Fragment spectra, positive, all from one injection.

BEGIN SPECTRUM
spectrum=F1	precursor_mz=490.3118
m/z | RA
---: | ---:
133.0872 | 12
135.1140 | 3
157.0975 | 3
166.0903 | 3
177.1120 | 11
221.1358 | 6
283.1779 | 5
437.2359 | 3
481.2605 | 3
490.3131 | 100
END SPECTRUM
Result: No annotation. tR 6.3 min.

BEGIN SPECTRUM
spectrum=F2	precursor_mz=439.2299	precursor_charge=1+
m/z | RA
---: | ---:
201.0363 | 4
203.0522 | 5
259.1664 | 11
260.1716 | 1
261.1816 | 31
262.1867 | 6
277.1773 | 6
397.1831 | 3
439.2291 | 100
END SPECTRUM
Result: Likely formula C21H36O8 ([M+Na]+, ion C21H36NaO8+). tR 3.6 min.
Assigned peaks: 439.2291 = C21H36NaO8+ precursor; 397.1831 = C18H30NaO8+; 277.1773 = C15H26NaO3+; 261.1816 = C15H26NaO2+; 259.1664 = C15H24NaO2+; 203.0522 = C6H12NaO6+; 201.0363 = C6H10NaO6+

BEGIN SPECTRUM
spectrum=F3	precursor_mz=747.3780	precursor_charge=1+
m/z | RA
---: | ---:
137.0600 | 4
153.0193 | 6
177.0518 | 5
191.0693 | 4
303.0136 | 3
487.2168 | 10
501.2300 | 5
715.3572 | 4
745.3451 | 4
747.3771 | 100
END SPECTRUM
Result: Best formula C36H49F3N8O6 as [M+H]+; not identified further. tR 4.0 min.
Assigned peaks: 747.3771 = C36H50F3N8O6+ precursor; 715.3572 = C35H46F3N8O5+; 153.0193 = C4H6FO5+

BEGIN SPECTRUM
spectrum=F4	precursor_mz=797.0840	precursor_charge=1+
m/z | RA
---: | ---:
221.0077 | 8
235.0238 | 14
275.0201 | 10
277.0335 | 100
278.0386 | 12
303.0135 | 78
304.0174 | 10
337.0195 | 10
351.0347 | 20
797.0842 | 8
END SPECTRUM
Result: Composition C35H25O22+; not identified further. Class: Tannins. tR 2.9 min.
Assigned peaks: 797.0842 = C35H25O22+ precursor; 351.0347 = C15H11O10+; 337.0195 = C14H9O10+; 277.0335 = C13H9O7+; 235.0238 = C11H7O6+

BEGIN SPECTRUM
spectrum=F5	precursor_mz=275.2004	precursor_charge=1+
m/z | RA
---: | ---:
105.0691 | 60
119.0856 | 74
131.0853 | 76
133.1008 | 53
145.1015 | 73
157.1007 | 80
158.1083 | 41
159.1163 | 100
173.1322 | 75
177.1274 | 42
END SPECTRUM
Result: Composition C18H27O2+; not identified further. tR 5.1 min.
Assigned peaks: 177.1274 = C12H17O+; 173.1322 = C13H17+; 159.1163 = C12H15+; 158.1083 = C12H14+•; 157.1007 = C12H13+; 145.1015 = C11H13+; 133.1008 = C10H13+; 131.0853 = C10H11+; 119.0856 = C9H11+; 105.0691 = C8H9+

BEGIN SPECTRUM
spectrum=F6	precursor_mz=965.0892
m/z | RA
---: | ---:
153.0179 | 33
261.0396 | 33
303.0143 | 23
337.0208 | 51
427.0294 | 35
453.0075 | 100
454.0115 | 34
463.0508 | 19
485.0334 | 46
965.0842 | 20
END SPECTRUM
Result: Not annotated. tR 2.9 min.

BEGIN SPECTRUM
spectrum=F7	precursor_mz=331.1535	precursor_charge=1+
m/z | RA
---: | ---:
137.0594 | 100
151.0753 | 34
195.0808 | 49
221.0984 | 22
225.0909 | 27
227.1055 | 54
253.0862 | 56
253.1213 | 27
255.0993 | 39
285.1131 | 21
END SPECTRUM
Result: Composition C19H23O5+; not identified further. tR 3.4 min.
Assigned peaks: 285.1131 = C17H17O4+; 253.1213 = C17H17O2+; 253.0862 = C16H13O3+; 227.1055 = C15H15O2+; 225.0909 = C15H13O2+; 195.0808 = C14H11O+; 151.0753 = C9H11O2+; 137.0594 = C8H9O2+

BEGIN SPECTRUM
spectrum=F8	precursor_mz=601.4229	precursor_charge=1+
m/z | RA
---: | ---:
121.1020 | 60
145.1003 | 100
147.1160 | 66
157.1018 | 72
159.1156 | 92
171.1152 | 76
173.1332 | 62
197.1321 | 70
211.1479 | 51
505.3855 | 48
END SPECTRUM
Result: Composition C40H57O4+; not identified further. tR 7.4 min.
Assigned peaks: 211.1479 = C16H19+; 197.1321 = C15H17+; 173.1332 = C13H17+; 157.1018 = C12H13+; 147.1160 = C11H15+; 145.1003 = C11H13+; 121.1020 = C9H13+

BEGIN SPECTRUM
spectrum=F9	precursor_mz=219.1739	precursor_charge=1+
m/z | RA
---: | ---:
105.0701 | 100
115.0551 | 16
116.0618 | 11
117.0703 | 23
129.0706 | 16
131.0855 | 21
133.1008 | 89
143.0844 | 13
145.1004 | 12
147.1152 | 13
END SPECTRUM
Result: Composition C15H23O+; not identified further. tR 3.6 min.
Assigned peaks: 145.1004 = C11H13+; 133.1008 = C10H13+; 131.0855 = C10H11+; 117.0703 = C9H9+; 116.0618 = C9H8+•; 115.0551 = C9H7+; 105.0701 = C8H9+

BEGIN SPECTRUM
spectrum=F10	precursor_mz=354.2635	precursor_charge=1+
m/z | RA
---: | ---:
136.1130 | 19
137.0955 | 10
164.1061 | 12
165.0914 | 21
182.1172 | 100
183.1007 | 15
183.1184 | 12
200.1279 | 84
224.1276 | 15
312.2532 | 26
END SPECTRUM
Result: Composition C20H36NO4+; not identified further. tR 6.1 min.
Assigned peaks: 312.2532 = C18H34NO3+; 224.1276 = C12H18NO3+; 200.1279 = C10H18NO3+; 183.1007 = C10H15O3+; 182.1172 = C10H16NO2+; 165.0914 = C10H13O2+; 164.1061 = C10H14NO+; 137.0955 = C9H13O+

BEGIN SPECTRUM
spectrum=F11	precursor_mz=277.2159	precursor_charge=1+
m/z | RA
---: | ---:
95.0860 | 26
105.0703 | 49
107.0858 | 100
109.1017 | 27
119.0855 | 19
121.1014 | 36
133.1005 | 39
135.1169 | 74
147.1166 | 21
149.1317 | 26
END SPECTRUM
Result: Composition C18H29O2+; not identified further. tR 5.8 min.
Assigned peaks: 149.1317 = C11H17+; 147.1166 = C11H15+; 135.1169 = C10H15+; 133.1005 = C10H13+; 121.1014 = C9H13+; 119.0855 = C9H11+; 109.1017 = C8H13+; 107.0858 = C8H11+; 105.0703 = C8H9+; 95.0860 = C7H11+

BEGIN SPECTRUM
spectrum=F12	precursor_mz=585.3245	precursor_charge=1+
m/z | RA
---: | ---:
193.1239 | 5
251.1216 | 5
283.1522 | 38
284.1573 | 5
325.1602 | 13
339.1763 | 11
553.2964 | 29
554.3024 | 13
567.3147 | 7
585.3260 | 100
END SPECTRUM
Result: C26H44F2N8O3P+ fits the precursor and fragments; [M+H]+ of C26H43F2N8O3P. Structure not assigned. tR 4.5 min.
Assigned peaks: 585.3260 = C26H44F2N8O3P+ precursor; 251.1216 = C11H21FO3P+

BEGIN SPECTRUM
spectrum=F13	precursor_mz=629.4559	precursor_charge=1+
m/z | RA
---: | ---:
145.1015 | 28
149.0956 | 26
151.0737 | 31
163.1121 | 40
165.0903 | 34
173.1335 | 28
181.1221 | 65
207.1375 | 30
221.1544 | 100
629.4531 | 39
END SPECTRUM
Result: Composition C42H61O4+; not identified further. Class: Prenol lipids. tR 7.6 min.
Assigned peaks: 629.4531 = C42H61O4+ precursor; 221.1544 = C14H21O2+; 207.1375 = C13H19O2+; 181.1221 = C11H17O2+; 165.0903 = C10H13O2+; 163.1121 = C11H15O+; 149.0956 = C10H13O+; 145.1015 = C11H13+

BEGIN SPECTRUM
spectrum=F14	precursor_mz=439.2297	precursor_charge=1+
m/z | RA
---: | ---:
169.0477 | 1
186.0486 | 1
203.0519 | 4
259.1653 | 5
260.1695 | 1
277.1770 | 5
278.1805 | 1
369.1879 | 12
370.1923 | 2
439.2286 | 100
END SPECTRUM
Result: Likely formula C21H36O8 ([M+Na]+, ion C21H36NaO8+). tR 3.6 min.
Assigned peaks: 439.2286 = C21H36NaO8+ precursor; 369.1879 = C17H30NaO7+; 277.1770 = C15H26NaO3+; 203.0519 = C6H12NaO6+; 169.0477 = C6H10NaO4+

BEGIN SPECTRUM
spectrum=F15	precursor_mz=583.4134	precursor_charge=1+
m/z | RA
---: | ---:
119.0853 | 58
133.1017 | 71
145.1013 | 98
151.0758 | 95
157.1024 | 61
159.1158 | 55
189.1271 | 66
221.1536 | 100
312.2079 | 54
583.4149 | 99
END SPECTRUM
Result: Composition C40H55O3+; not identified further. tR 7.3 min.
Assigned peaks: 583.4149 = C40H55O3+ precursor; 312.2079 = C21H28O2+•; 221.1536 = C14H21O2+; 189.1271 = C13H17O+; 159.1158 = C12H15+; 151.0758 = C9H11O2+; 145.1013 = C11H13+; 133.1017 = C10H13+; 119.0853 = C9H11+

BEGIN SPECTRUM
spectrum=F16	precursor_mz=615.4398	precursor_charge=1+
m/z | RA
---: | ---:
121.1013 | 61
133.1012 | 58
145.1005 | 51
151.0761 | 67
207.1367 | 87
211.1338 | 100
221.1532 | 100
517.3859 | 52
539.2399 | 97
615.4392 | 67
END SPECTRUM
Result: Composition C41H59O4+; not identified further. Class: Prenol lipids. tR 7.6 min.
Assigned peaks: 615.4392 = C41H59O4+ precursor; 221.1532 = C14H21O2+; 211.1338 = C12H19O3+; 151.0761 = C9H11O2+; 145.1005 = C11H13+; 133.1012 = C10H13+; 121.1013 = C9H13+

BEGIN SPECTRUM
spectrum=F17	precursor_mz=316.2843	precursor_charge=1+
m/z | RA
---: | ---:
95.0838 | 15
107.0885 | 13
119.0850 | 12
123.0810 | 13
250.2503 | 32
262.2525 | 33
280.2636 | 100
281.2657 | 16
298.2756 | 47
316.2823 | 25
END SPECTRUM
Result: Composition C18H38NO3+; not identified further. tR 5.3 min.
Assigned peaks: 316.2823 = C18H38NO3+ precursor; 280.2636 = C18H34NO+; 262.2525 = C18H32N+; 123.0810 = C8H11O+; 119.0850 = C9H11+

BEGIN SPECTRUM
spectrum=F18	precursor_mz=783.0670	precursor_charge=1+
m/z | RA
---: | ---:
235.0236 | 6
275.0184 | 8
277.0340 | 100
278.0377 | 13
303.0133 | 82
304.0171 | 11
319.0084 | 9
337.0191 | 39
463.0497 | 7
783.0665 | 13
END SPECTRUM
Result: Likely formula C34H22O22 ([M+H]+, ion C34H23O22+). Class: Tannins. tR 2.6 min.
Assigned peaks: 783.0665 = C34H23O22+ precursor; 463.0497 = C20H15O13+; 337.0191 = C14H9O10+; 277.0340 = C13H9O7+; 275.0184 = C13H7O7+; 235.0236 = C11H7O6+

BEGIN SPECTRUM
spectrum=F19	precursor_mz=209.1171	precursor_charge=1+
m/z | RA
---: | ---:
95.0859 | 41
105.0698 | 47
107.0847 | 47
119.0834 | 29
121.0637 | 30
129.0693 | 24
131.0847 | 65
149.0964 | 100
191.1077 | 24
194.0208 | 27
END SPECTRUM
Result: Composition C12H17O3+; not identified further. tR 2.6 min.
Assigned peaks: 149.0964 = C10H13O+; 131.0847 = C10H11+; 129.0693 = C10H9+; 107.0847 = C8H11+; 105.0698 = C8H9+; 95.0859 = C7H11+
Structure candidates, most likely first: 12-hydroxyjasmonic acid, O=C(O)CC1CCC(=O)C1CC=CCCO as [M+H-H2O]+ (0.10); 2-[4-oxo-5-[(Z)-pent-2-enyl]cyclopent-2-en-1-yl]acetic acid, CCC=CCC1C(=O)C=CC1CC(=O)O as [M+H]+ (0.03); not listed (0.87)

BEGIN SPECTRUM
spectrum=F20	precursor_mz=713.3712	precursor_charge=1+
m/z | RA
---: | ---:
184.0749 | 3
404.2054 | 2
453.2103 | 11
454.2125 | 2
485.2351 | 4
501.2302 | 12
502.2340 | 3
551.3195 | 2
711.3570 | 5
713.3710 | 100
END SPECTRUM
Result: Formula only (level 4): C39H46F2N8O3, [M+H]+. tR 4.9 min.

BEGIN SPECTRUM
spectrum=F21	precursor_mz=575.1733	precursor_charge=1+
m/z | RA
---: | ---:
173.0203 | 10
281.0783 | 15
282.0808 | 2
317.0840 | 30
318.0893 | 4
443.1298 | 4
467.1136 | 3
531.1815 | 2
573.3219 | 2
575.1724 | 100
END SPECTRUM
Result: Likely formula C26H32O13 ([M+Na]+, ion C26H32NaO13+). tR 3.7 min.
Assigned peaks: 575.1724 = C26H32NaO13+ precursor; 531.1815 = C25H32NaO11+; 467.1136 = C19H24NaO12+; 443.1298 = C21H24NaO9+; 317.0840 = C11H18NaO9+; 281.0783 = C15H14NaO4+; 173.0203 = C8H6NaO3+

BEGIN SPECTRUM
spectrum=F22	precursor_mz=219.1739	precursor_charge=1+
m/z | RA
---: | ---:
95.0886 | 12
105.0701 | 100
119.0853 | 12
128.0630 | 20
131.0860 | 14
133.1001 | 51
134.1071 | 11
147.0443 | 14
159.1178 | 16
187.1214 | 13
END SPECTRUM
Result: Composition C15H23O+; not identified further. tR 3.6 min.
Assigned peaks: 133.1001 = C10H13+; 131.0860 = C10H11+; 119.0853 = C9H11+; 105.0701 = C8H9+

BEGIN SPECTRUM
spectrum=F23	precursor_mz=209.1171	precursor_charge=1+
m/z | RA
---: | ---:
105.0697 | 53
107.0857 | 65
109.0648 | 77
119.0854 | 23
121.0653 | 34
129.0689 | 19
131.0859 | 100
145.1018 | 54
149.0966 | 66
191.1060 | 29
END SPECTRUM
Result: Composition C12H17O3+; not identified further. tR 2.8 min.
Assigned peaks: 191.1060 = C12H15O2+; 149.0966 = C10H13O+; 145.1018 = C11H13+; 131.0859 = C10H11+; 129.0689 = C10H9+; 121.0653 = C8H9O+; 119.0854 = C9H11+; 109.0648 = C7H9O+; 107.0857 = C8H11+; 105.0697 = C8H9+

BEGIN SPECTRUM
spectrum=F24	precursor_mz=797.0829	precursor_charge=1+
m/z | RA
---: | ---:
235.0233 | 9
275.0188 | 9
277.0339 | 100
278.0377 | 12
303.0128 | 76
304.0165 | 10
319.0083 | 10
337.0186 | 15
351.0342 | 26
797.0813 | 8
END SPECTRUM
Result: Composition C35H25O22+; not identified further. Class: Tannins. tR 3.0 min.
Assigned peaks: 797.0813 = C35H25O22+ precursor; 351.0342 = C15H11O10+; 337.0186 = C14H9O10+; 277.0339 = C13H9O7+; 275.0188 = C13H7O7+; 235.0233 = C11H7O6+

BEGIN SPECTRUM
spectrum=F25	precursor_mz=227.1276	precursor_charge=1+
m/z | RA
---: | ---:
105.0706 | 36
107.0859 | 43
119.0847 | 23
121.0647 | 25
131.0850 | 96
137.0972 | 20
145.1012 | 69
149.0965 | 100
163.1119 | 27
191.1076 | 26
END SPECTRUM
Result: [M+H]+ of C12H18O4. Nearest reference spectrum 12-hydroxyjasmonic acid, O=C(O)CC1CCC(=O)C1CC=CCCO; the fit is partial, so an isomer is as likely. tR 2.7 min.
Assigned peaks: 163.1119 = C11H15O+; 149.0965 = C10H13O+; 145.1012 = C11H13+; 131.0850 = C10H11+; 121.0647 = C8H9O+; 119.0847 = C9H11+; 107.0859 = C8H11+; 105.0706 = C8H9+

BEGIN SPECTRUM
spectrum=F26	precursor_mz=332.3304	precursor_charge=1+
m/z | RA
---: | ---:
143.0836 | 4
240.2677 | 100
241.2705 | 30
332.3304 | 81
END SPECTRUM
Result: Benzyl-dimethyl-tetradecylammonium, CCCCCCCCCCCCCC[N+](C)(C)Cc1ccccc1 or a close isomer (C23H42N, [M]+). Class: Benzene and substituted derivatives. tR 6.5 min.
Assigned peaks: 332.3304 = C23H42N+ precursor; 240.2677 = C16H34N+
Structure candidates for C23H42N [M]+, most likely first: Benzyl-dimethyl-tetradecylammonium, CCCCCCCCCCCCCC[N+](C)(C)Cc1ccccc1 (0.47); not listed (0.53)

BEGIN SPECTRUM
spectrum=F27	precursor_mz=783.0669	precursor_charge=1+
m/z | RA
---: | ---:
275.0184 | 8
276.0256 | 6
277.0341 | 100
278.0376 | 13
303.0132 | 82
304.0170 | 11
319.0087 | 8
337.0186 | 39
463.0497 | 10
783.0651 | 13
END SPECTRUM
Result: Likely formula C34H22O22 ([M+H]+, ion C34H23O22+). Class: Tannins. tR 2.6 min.
Assigned peaks: 783.0651 = C34H23O22+ precursor; 463.0497 = C20H15O13+; 337.0186 = C14H9O10+; 277.0341 = C13H9O7+; 275.0184 = C13H7O7+

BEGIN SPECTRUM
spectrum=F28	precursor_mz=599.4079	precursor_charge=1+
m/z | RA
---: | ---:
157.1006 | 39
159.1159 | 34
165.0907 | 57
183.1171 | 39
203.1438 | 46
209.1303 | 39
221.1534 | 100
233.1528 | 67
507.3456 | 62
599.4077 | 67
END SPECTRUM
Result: Composition C40H55O4+; not identified further. Class: Prenol lipids. tR 5.9 min.
Assigned peaks: 599.4077 = C40H55O4+ precursor; 507.3456 = C33H47O4+; 233.1528 = C15H21O2+; 221.1534 = C14H21O2+; 203.1438 = C14H19O+; 183.1171 = C14H15+; 165.0907 = C10H13O2+; 159.1159 = C12H15+; 157.1006 = C12H13+

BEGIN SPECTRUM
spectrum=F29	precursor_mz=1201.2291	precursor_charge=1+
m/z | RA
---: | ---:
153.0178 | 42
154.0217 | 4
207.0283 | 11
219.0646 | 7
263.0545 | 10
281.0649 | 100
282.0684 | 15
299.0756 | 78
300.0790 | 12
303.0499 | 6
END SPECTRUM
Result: Composition C56H49O30+; not identified further. Class: Flavonoids. tR 3.7 min.
Assigned peaks: 303.0499 = C15H11O7+; 299.0756 = C13H15O8+; 281.0649 = C13H13O7+; 263.0545 = C13H11O6+; 219.0646 = C12H11O4+; 207.0283 = C10H7O5+; 153.0178 = C7H5O4+
Structure candidates for C28H24O15 [2M+H]+, most likely first: 2''-O-Galloylquercitrin, CC1OC(Oc2c(-c3ccc(O)c(O)c3)oc3cc(O)cc(O)c3c2=O)C(OC(=O)c2cc(O)c(O)c(O)c2)C(O)C1O (0.30); not listed (0.70)

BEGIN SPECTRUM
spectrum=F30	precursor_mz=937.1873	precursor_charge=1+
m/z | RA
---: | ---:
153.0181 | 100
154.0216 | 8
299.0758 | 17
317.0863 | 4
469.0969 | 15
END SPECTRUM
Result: Composition C40H41O26+; not identified further. Class: Benzene and substituted derivatives. tR 2.8 min.
Assigned peaks: 469.0969 = C20H21O13+; 299.0758 = C13H15O8+; 153.0181 = C7H5O4+

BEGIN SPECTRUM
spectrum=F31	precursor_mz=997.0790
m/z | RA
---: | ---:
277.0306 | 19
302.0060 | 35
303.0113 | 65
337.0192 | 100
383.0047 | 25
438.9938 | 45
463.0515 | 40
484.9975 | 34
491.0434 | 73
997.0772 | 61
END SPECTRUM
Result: No annotation. tR 3.1 min.

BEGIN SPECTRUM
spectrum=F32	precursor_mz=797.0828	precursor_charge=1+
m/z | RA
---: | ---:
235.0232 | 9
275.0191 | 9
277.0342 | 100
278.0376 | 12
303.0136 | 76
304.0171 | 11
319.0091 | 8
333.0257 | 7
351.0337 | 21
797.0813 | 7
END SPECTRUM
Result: Composition C35H25O22+; not identified further. Class: Tannins. tR 2.9 min.
Assigned peaks: 797.0813 = C35H25O22+ precursor; 351.0337 = C15H11O10+; 333.0257 = C15H9O9+; 277.0342 = C13H9O7+; 275.0191 = C13H7O7+; 235.0232 = C11H7O6+

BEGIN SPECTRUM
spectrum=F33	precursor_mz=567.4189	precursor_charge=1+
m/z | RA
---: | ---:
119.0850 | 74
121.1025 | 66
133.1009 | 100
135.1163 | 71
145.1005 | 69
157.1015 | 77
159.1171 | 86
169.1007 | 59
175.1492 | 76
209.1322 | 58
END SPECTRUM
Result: Composition C40H55O2+; not identified further. Class: Prenol lipids. tR 7.5 min.
Assigned peaks: 209.1322 = C16H17+; 169.1007 = C13H13+; 159.1171 = C12H15+; 157.1015 = C12H13+; 145.1005 = C11H13+; 135.1163 = C10H15+; 133.1009 = C10H13+; 119.0850 = C9H11+

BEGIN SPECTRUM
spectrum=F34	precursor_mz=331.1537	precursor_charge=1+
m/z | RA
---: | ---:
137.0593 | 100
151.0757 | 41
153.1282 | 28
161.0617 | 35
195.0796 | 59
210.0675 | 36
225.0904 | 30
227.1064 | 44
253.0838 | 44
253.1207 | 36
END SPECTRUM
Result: Likely formula C19H22O5 ([M+H]+, ion C19H23O5+). tR 3.3 min.
Assigned peaks: 227.1064 = C15H15O2+; 225.0904 = C15H13O2+; 210.0675 = C14H10O2+•; 195.0796 = C14H11O+; 153.1282 = C10H17O+; 151.0757 = C9H11O2+; 137.0593 = C8H9O2+

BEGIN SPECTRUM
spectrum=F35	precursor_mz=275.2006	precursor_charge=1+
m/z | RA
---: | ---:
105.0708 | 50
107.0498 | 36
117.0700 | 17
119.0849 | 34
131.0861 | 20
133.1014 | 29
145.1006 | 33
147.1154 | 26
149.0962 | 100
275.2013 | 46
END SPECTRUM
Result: Composition C18H27O2+; not identified further. tR 6.0 min.
Assigned peaks: 275.2013 = C18H27O2+ precursor; 149.0962 = C10H13O+; 145.1006 = C11H13+; 133.1014 = C10H13+; 131.0861 = C10H11+; 119.0849 = C9H11+; 117.0700 = C9H9+; 107.0498 = C7H7O+; 105.0708 = C8H9+

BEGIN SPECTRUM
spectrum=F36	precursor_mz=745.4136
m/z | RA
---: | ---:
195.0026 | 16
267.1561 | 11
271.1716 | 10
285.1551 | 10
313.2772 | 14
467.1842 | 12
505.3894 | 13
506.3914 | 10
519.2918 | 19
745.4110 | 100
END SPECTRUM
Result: Unassigned. tR 6.8 min.

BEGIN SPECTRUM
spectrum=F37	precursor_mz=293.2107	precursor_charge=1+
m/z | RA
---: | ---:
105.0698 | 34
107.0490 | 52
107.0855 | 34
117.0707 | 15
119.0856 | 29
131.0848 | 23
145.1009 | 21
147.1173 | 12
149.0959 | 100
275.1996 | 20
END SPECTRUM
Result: Composition C18H29O3+; not identified further. tR 6.0 min.
Assigned peaks: 275.1996 = C18H27O2+; 149.0959 = C10H13O+; 147.1173 = C11H15+; 145.1009 = C11H13+; 131.0848 = C10H11+; 119.0856 = C9H11+; 117.0707 = C9H9+; 107.0855 = C8H11+; 107.0490 = C7H7O+; 105.0698 = C8H9+

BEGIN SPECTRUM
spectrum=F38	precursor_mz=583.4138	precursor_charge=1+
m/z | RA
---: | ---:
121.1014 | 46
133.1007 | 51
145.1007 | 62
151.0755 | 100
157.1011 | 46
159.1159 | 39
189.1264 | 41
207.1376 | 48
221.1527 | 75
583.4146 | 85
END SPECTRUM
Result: Composition C40H55O3+; not identified further. tR 7.3 min.
Assigned peaks: 583.4146 = C40H55O3+ precursor; 221.1527 = C14H21O2+; 207.1376 = C13H19O2+; 189.1264 = C13H17O+; 159.1159 = C12H15+; 157.1011 = C12H13+; 151.0755 = C9H11O2+; 145.1007 = C11H13+; 133.1007 = C10H13+; 121.1014 = C9H13+

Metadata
Species: Acer (maple)
Mass spectrometer: maXis
Method: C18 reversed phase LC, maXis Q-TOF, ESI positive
Extract: dichloromethane-methanol (2:1)
Material: maple leaves
Data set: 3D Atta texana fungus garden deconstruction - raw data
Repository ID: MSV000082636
